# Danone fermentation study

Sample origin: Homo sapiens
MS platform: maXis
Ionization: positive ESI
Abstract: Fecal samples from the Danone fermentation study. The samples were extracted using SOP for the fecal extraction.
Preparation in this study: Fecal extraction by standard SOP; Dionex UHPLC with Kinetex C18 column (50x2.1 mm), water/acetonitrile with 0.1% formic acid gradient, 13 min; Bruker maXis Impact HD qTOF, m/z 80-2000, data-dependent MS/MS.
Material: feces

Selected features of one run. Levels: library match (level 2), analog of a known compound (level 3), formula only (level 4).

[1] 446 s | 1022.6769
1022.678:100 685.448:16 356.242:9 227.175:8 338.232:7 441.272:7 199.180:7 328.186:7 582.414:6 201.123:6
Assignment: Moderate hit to Surfactin B, CC(C)CCCCCCCCC1CC(=O)NC(CCC(=O)O)C(=O)NC(CC(C)C)C(=O)NC(CC(C)C)C(=O)NC(C(C)C)C(=O)NC(CC(=O)O)C(=O)NC(CC(C)C)C(=O)NC(CC(C)C)C(=O)O1; C52H91N7O13 as [M+H]+. The formula is firmer than the structure. Chain, branch and double-bond positions are not determined. Compound class: Peptidomimetics.
Fragment ions: m/z 227.175 C12H23N2O2+; m/z 1022.678 C52H92N7O13+ precursor

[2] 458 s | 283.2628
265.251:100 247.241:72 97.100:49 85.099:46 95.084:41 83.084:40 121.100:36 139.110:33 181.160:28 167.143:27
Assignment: Ion formula C18H35O2+; adduct and structure open.
Fragment ions: m/z 95.084 C7H11+; m/z 97.100 C7H13+; m/z 121.100 C9H13+; m/z 139.110 C9H15O+; m/z 167.143 C11H19O+; m/z 247.241 C18H31+; m/z 265.251 C18H33O+

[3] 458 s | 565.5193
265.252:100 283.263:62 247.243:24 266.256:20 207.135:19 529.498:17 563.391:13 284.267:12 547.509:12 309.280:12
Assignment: Ion formula C36H69O4+; adduct and structure open. Class: Fatty Acyls.
Fragment ions: m/z 265.252 C18H33O+; m/z 283.263 C18H35O2+; m/z 529.498 C36H65O2+; m/z 547.509 C36H67O3+

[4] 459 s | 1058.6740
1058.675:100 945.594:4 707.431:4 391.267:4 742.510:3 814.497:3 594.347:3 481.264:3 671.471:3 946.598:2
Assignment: [M+Na]+ of C53H93N7O13. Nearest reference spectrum Surfactin C, CC(C)CCCCCCCCCC1CC(=O)NC(CCC(=O)O)C(=O)NC(CC(C)C)C(=O)NC(CC(C)C)C(=O)NC(C(C)C)C(=O)NC(CC(=O)O)C(=O)NC(CC(C)C)C(=O)NC(CC(C)C)C(=O)O1; the fit is partial, so an isomer is as likely. The spectrum does not place double bonds or branches. Belongs to Peptidomimetics.

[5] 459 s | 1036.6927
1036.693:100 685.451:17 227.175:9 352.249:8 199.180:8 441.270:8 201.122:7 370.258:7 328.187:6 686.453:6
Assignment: Formula C53H93N7O13, ion [M+H]+. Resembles Surfactin C (CC(C)CCCCCCCCCC1CC(=O)NC(CCC(=O)O)C(=O)NC(CC(C)C)C(=O)NC(CC(C)C)C(=O)NC(C(C)C)C(=O)NC(CC(=O)O)C(=O)NC(CC(C)C)C(=O)NC(CC(C)C)C(=O)O1) but not peak for peak; possibly an isomer. The spectrum does not place double bonds or branches. Class: Organic acids and derivatives / Peptidomimetics.
Fragment ions: m/z 227.175 C12H23N2O2+; m/z 1036.693 C53H94N7O13+ precursor

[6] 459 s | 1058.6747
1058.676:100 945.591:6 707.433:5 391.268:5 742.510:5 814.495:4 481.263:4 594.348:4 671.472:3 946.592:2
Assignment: Level 3: C53H93N7O13 | [M+Na]+ | Surfactin C or isomer | C(C)(C)CC1NC(=O)C(CC(=O)O)NC(=O)C(C(C)C)NC(=O)C(CC(C)C)NC(=O)C(CC(C)C)NC(=O)C(CCC(=O)O)NC(=O)CC(CCCCCCCCCC(C)C)OC(=O)C(CC(C)C)NC1=O The spectrum does not place double bonds or branches. Class: Peptidomimetics.

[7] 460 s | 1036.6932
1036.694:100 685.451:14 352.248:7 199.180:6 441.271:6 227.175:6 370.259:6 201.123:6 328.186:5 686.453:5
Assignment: Level 3: C53H93N7O13 | [M+H]+ | Surfactin C or isomer | C1(CC(C)C)NC(=O)C(CCC(=O)O)NC(=O)CC(CCCCCCCCCC(C)C)OC(=O)C(CC(C)C)NC(=O)C(CC(C)C)NC(=O)C(CC(=O)O)NC(=O)C(C(C)C)NC(=O)C(CC(C)C)NC1=O The spectrum does not place double bonds or branches. Compound class: Organic acids and derivatives / Peptidomimetics.
Fragment ions: m/z 227.175 C12H23N2O2+; m/z 370.259 C21H32N5O+; m/z 1036.694 C53H94N7O13+ precursor

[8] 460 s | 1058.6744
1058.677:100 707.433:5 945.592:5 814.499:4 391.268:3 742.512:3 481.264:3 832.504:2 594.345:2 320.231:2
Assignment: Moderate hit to Surfactin C, CC(C)CCCCCCCCCC1CC(=O)NC(CCC(=O)O)C(=O)NC(CC(C)C)C(=O)NC(CC(C)C)C(=O)NC(C(C)C)C(=O)NC(CC(=O)O)C(=O)NC(CC(C)C)C(=O)NC(CC(C)C)C(=O)O1; C53H93N7O13 as [M+Na]+. The formula is firmer than the structure. Chain, branch and double-bond positions are not determined. Belongs to Organic acids and derivatives / Peptidomimetics.

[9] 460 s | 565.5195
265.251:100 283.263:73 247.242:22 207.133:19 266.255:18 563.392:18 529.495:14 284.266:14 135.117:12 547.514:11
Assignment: Ion formula C36H69O4+; adduct and structure open. Class: Fatty Acyls.
Fragment ions: m/z 135.117 C10H15+; m/z 247.242 C18H31+; m/z 265.251 C18H33O+; m/z 283.263 C18H35O2+; m/z 529.495 C36H65O2+

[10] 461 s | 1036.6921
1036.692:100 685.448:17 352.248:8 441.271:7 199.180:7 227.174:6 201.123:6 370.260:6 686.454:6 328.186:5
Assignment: Tentative: Surfactin C (C53H93N7O13, [M+H]+), CC(C)CCCCCCCCCC1CC(=O)NC(CCC(=O)O)C(=O)NC(CC(C)C)C(=O)NC(CC(C)C)C(=O)NC(C(C)C)C(=O)NC(CC(=O)O)C(=O)NC(CC(C)C)C(=O)NC(CC(C)C)C(=O)O1, or a close isomer. Branching and double-bond position are not determined by this spectrum. (Peptidomimetics).
Fragment ions: m/z 227.174 C12H23N2O2+; m/z 370.260 C21H32N5O+; m/z 1036.692 C53H94N7O13+ precursor

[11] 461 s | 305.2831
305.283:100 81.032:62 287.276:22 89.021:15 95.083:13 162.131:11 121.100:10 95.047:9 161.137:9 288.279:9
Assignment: Ion formula C21H37O+; adduct and structure open.
Fragment ions: m/z 81.032 C5H5O+; m/z 121.100 C9H13+; m/z 305.283 C21H37O+ precursor

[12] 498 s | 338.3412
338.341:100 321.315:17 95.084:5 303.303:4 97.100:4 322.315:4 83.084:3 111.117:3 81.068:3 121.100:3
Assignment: Ion C22H44NO+, likely [M+H]+ of C22H43NO; structure open. Class: Fatty Acyls.
Fragment ions: m/z 81.068 C6H9+; m/z 83.084 C6H11+; m/z 95.084 C7H11+; m/z 97.100 C7H13+; m/z 111.117 C8H15+; m/z 121.100 C9H13+; m/z 303.303 C22H39+; m/z 321.315 C22H41O+; m/z 338.341 C22H44NO+ precursor

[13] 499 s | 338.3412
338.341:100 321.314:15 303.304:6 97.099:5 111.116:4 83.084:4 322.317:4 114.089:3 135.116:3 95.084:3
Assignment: C22H43NO, seen as [M+H]+: FA 22:1 amide. Belongs to fatty acid amide.
Fragment ions: m/z 83.084 C6H11+; m/z 97.099 C7H13+; m/z 111.116 C8H15+; m/z 135.116 C10H15+; m/z 303.304 C22H39+; m/z 321.314 C22H41O+; m/z 338.341 C22H44NO+ precursor

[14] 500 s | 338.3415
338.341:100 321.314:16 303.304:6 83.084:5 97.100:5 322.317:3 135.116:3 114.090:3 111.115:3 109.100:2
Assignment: Lipid FA 22:1 amide (C22H43NO, [M+H]+), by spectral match. Double-bond position and branching are not determined. Belongs to fatty acid amide.
Fragment ions: m/z 83.084 C6H11+; m/z 97.100 C7H13+; m/z 109.100 C8H13+; m/z 111.115 C8H15+; m/z 114.090 C6H12NO+; m/z 135.116 C10H15+; m/z 303.304 C22H39+; m/z 321.314 C22H41O+; m/z 338.341 C22H44NO+ precursor

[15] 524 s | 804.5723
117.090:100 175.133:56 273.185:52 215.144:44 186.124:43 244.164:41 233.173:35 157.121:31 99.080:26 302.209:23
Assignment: Unknown.

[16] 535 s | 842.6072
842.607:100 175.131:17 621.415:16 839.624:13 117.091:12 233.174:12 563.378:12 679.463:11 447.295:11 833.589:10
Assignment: Unassigned.

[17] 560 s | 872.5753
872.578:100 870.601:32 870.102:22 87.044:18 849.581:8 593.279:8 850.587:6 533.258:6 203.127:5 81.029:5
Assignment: Unassigned.

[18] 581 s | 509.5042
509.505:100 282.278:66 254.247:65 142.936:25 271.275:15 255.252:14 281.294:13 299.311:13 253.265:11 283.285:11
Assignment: No annotation.

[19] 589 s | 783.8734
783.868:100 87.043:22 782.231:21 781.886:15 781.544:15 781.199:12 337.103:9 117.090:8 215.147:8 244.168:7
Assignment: No annotation.

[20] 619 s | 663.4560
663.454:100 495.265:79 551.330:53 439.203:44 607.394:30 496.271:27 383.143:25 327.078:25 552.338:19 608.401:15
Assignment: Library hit: Tris(2,4-di-tert-butylphenyl)phosphate; C42H63O4P; [M+H]+; CC(C)(C)c1ccc(OP(=O)(Oc2ccc(C(C)(C)C)cc2C(C)(C)C)Oc2ccc(C(C)(C)C)cc2C(C)(C)C)c(C(C)(C)C)c1. No standard was run, so an isomer is possible. Class: Organic phosphoric acids and derivatives.
Fragment ions: m/z 439.203 C26H32O4P+; m/z 495.265 C30H40O4P+; m/z 663.454 C42H64O4P+ precursor
